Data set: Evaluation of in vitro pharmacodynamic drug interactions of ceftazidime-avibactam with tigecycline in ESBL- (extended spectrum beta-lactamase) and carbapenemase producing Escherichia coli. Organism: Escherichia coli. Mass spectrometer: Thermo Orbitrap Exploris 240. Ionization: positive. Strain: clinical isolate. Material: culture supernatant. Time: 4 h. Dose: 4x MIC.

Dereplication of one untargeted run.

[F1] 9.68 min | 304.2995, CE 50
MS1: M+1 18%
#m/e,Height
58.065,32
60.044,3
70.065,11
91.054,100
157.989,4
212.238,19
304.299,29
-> Composition C21H38N+; not identified further. Class: Benzene and substituted derivatives. Estimated probability 1.00.
Peaks:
- 58.065 C3H8N+
- 70.065 C4H8N+
- 91.054 C7H7+
- 212.238 C14H30N+ (loss of C7H8)
- 304.299 precursor

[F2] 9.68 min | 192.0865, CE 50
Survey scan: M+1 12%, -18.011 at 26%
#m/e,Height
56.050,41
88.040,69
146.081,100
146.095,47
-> Likely formula C7H13NO5 ([M+H]+, ion C7H14NO5+). Class: Carboxylic acids and derivatives. Estimated probability 0.96.
Chance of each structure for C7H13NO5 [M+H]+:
- CC(CO)NC(CC(=O)O)C(=O)O, p=0.11
- CCC(NC(CO)C(=O)O)C(=O)O, p=0.11
- CC(NC(C(=O)O)C(C)O)C(=O)O, p=0.11
- something else, p=0.67
Peaks:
- 56.050 C3H6N+
- 88.040 C3H6NO2+
- 146.081 C6H12NO3+ (loss of CH2O2)

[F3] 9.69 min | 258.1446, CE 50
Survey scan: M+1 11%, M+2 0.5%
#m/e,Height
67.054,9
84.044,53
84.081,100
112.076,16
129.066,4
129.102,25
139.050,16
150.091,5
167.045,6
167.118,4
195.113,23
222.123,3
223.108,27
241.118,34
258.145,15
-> Composition C11H20N3O4+; not identified further. Class: Carboxylic acids and derivatives. May be an in-source fragment. Estimated probability 0.99.
Peaks:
- 67.054 C5H7+
- 84.044 C4H6NO+
- 84.081 C5H10N+
- 112.076 C6H10NO+
- 129.102 C6H13N2O+
- 139.050 C6H7N2O2+
- 150.091 C9H12NO+
- 195.113 C10H15N2O2+ (loss of CH5NO2)
- 223.108 C11H15N2O3+ (loss of H2O + NH3)
- 241.118 C11H17N2O4+ (loss of NH3)
- 258.145 precursor
